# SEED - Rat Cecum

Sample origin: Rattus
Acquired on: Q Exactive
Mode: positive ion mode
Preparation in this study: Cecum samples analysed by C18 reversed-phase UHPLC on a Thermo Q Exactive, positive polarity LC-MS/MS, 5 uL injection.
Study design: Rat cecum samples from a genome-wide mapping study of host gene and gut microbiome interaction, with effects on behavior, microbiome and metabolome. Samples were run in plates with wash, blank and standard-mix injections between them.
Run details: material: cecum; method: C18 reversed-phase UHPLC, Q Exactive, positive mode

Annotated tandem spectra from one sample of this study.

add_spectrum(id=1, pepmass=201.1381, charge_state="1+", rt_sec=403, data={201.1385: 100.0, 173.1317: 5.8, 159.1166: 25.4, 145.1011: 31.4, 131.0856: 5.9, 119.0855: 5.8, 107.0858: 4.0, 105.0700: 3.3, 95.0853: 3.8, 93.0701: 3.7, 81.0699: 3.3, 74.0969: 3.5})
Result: Ion C13H17N2+, likely [M+H]+ of C13H16N2; structure open. (p = 0.87).
Annotated peaks: 201.1385: C13H17N2+ precursor; 159.1166: C12H15+; 145.1011: C11H13+; 131.0856: C10H11+; 119.0855: C9H11+; 107.0858: C8H11+; 105.0700: C8H9+; 95.0853: C7H11+; 93.0701: C7H9+; 81.0699: C6H9+; 74.0969: C4H12N+

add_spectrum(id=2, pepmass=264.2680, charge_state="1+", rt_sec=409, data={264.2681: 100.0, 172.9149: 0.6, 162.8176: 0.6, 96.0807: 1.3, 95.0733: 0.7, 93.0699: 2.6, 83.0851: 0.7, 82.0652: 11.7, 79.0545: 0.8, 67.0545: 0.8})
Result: The ion is C18H34N+. (p = 0.99).
Annotated peaks: 264.2681: C18H34N+ precursor; 96.0807: C6H10N+; 93.0699: C7H9+; 83.0851: C6H11+; 82.0652: C5H8N+; 79.0545: C6H7+; 67.0545: C5H7+

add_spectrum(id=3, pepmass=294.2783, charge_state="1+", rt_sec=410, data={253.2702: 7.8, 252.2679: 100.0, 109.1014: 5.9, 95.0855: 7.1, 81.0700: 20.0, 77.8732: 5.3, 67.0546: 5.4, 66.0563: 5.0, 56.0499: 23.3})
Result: Best ion formula, uncertain: C19H36NO+. (p = 0.77).
Candidates for C19H37NO2 [M+H-H2O]+, with the chance of each: CCCCCCCCCCCCC=CC(O)C(C)NC(C)=O (in silico) (0.10); CCCCCCCCCCCCCC=CC(O)CNC(C)=O (in silico) (0.04); none of these (0.86)
Annotated peaks: 252.2679: C17H34N+; 109.1014: C8H13+; 95.0855: C7H11+; 81.0700: C6H9+; 67.0546: C5H7+; 56.0499: C3H6N+

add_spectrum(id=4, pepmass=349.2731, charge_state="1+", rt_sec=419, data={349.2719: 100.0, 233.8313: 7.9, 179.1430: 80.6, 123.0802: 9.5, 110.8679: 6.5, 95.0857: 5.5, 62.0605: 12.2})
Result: Ion C22H37O3+, likely [M+H]+ of C22H36O3; structure open. (p = 0.91).
Candidates for C22H36O3 [M+H]+, with the chance of each: 12,15-Epoxy-13,14-dimethyleicosa-10,12,14-trienoic acid, CCCCCc1oc(C=CCCCCCCCCC(=O)O)c(C)c1C (0.50); 10-(4-octylfuran-3-yl)dec-8-enoic acid, CCCCCCCCc1cocc1CC=CCCCCCCC(=O)O (0.04); none of these (0.46)
Annotated peaks: 349.2719: C22H37O3+ precursor; 179.1430: C12H19O+; 123.0802: C8H11O+; 95.0857: C7H11+

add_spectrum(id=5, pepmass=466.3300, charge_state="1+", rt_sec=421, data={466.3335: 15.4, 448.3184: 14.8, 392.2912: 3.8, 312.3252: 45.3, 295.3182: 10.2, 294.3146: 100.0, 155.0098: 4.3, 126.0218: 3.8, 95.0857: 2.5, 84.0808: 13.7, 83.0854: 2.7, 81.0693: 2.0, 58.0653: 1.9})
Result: Ion C23H49NO6P+, likely [M+H]+ of C23H48NO6P; structure open. Class: Glycerophospholipids. (p = 0.98).
Candidates for C23H48NO6P [M+H]+, with the chance of each: CCCCCCCCC=CCCCCCCCCNCCOP(=O)(O)OCC(O)CO (in silico) (0.15); none of these (0.85)
Annotated peaks: 466.3335: C23H49NO6P+ precursor; 448.3184: C23H47NO5P+; 312.3252: C20H42NO+; 294.3146: C20H40N+; 155.0098: C3H8O5P+; 84.0808: C5H10N+

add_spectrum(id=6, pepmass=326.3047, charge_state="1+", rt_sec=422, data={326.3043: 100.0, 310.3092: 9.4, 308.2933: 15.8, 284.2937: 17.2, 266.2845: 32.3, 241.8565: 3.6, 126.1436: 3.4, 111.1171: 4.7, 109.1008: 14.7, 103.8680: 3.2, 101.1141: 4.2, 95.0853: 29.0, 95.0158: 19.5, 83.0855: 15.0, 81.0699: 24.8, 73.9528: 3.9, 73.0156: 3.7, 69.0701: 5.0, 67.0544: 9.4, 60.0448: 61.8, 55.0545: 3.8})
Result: The ion is C20H40NO2+. (p = 1.00).
Annotated peaks: 326.3043: C20H40NO2+ precursor; 308.2933: C20H38NO+; 284.2937: C18H38NO+; 266.2845: C18H36N+; 111.1171: C8H15+; 109.1008: C8H13+; 95.0853: C7H11+; 83.0855: C6H11+; 81.0699: C6H9+; 69.0701: C5H9+; 67.0544: C5H7+; 60.0448: C2H6NO+; 55.0545: C4H7+

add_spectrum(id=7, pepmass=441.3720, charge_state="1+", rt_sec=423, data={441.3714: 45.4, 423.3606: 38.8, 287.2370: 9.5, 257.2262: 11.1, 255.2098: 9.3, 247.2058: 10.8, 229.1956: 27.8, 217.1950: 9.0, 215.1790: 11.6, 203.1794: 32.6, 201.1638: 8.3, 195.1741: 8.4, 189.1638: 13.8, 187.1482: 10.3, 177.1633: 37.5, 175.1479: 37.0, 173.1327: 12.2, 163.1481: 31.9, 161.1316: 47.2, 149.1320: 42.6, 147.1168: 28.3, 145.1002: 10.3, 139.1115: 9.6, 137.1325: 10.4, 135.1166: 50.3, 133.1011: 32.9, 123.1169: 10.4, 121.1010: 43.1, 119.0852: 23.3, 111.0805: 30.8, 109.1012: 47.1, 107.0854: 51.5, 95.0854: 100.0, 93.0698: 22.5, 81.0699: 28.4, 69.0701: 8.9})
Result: The ion is C30H49O2+. Class: Prenol lipids. (p = 1.00).
Annotated peaks: 441.3714: C30H49O2+ precursor; 423.3606: C30H47O+; 287.2370: C20H31O+; 257.2262: C19H29+; 255.2098: C19H27+; 247.2058: C17H27O+; 229.1956: C17H25+; 217.1950: C16H25+; 215.1790: C16H23+; 203.1794: C15H23+; 201.1638: C15H21+; 195.1741: C13H23O+; 189.1638: C14H21+; 187.1482: C14H19+; 177.1633: C13H21+; 175.1479: C13H19+; 173.1327: C13H17+; 163.1481: C12H19+; 161.1316: C12H17+; 149.1320: C11H17+; 147.1168: C11H15+; 145.1002: C11H13+; 139.1115: C9H15O+; 137.1325: C10H17+; 135.1166: C10H15+; 133.1011: C10H13+; 123.1169: C9H15+; 121.1010: C9H13+; 119.0852: C9H11+; 111.0805: C7H11O+; 109.1012: C8H13+; 107.0854: C8H11+; 95.0854: C7H11+; 93.0698: C7H9+; 81.0699: C6H9+; 69.0701: C5H9+

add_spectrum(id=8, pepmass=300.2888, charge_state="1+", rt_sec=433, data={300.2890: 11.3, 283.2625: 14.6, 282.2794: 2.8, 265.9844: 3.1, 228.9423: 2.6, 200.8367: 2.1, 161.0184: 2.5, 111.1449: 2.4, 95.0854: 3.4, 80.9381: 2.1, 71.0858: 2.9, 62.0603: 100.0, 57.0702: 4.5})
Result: Palmitoylethanolamide, C18H37NO2, [M+H]+, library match (level 2). SMILES CCCCCCCCCCCCCCCC(=O)NCCO Chain isomers are possible. (Organic acids and derivatives / Carboximidic acids and derivatives).
Annotated peaks: 300.2890: C18H38NO2+ precursor; 283.2625: C18H35O2+; 282.2794: C18H36NO+; 95.0854: C7H11+; 71.0858: C5H11+; 62.0603: C2H8NO+; 57.0702: C4H9+

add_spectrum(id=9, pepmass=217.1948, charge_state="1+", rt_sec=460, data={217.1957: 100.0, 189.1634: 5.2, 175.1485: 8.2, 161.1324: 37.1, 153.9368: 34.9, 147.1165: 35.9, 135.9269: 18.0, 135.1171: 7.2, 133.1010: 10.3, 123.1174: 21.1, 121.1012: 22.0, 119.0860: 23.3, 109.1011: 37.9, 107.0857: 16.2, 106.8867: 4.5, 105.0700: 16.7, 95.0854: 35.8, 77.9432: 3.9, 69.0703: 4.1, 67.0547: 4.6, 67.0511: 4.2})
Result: The ion is C16H25+. (p = 1.00).
Annotated peaks: 217.1957: C16H25+ precursor; 189.1634: C14H21+; 175.1485: C13H19+; 161.1324: C12H17+; 147.1165: C11H15+; 135.1171: C10H15+; 133.1010: C10H13+; 123.1174: C9H15+; 121.1012: C9H13+; 119.0860: C9H11+; 109.1011: C8H13+; 107.0857: C8H11+; 105.0700: C8H9+; 95.0854: C7H11+; 69.0703: C5H9+; 67.0547: C5H7+

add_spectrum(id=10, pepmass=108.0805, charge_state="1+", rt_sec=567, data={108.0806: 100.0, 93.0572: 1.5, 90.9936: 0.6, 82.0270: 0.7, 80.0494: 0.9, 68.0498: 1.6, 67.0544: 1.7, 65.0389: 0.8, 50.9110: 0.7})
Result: The ion is C7H10N+. (p = 1.00).
Annotated peaks: 108.0806: C7H10N+ precursor; 93.0572: C6H7N+•; 80.0494: C5H6N+; 68.0498: C4H6N+; 67.0544: C5H7+; 65.0389: C5H5+

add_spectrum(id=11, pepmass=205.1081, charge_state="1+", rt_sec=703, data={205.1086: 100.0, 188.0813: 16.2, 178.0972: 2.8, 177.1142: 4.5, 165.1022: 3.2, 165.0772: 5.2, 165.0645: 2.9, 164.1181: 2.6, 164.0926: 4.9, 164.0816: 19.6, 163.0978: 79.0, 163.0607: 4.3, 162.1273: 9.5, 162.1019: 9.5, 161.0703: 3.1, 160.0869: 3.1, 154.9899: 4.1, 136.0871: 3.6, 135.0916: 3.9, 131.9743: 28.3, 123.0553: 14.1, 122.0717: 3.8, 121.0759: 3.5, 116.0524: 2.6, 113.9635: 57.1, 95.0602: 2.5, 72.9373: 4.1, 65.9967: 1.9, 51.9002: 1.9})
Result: The ion is C10H13N4O+. Another ion of the same compound would help confirm this. (p = 0.92).
Annotated peaks: 205.1086: C10H13N4O+ precursor; 188.0813: C10H10N3O+; 165.1022: C9H13N2O+; 165.0772: C7H9N4O+; 164.0816: C8H10N3O+; 163.0978: C8H11N4+; 163.0607: C7H7N4O+; 162.1019: C9H12N3+; 136.0871: C7H10N3+; 135.0916: C8H11N2+; 123.0553: C6H7N2O+; 122.0717: C6H8N3+; 121.0759: C7H9N2+

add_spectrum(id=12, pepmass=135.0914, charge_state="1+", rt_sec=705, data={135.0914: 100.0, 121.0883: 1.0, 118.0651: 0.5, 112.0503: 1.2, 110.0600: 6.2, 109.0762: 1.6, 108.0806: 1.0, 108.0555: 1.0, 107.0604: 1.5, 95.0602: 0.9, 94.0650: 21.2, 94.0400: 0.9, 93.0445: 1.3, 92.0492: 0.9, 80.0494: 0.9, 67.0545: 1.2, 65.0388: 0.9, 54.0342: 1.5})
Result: The ion is C8H11N2+. (p = 0.99).
Annotated peaks: 135.0914: C8H11N2+ precursor; 109.0762: C6H9N2+; 108.0806: C7H10N+; 107.0604: C6H7N2+; 95.0602: C5H7N2+; 94.0650: C6H8N+; 93.0445: C5H5N2+; 92.0492: C6H6N+; 80.0494: C5H6N+; 67.0545: C5H7+; 65.0388: C5H5+; 54.0342: C3H4N+

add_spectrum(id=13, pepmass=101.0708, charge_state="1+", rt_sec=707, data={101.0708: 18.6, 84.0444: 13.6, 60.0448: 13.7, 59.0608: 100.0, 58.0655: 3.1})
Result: Ion C4H9N2O+, likely [M+H]+ of C4H8N2O; structure open. Class: Carboxylic acids and derivatives. (p = 0.91).
Annotated peaks: 101.0708: C4H9N2O+ precursor; 84.0444: C4H6NO+; 60.0448: C2H6NO+; 59.0608: C2H7N2+
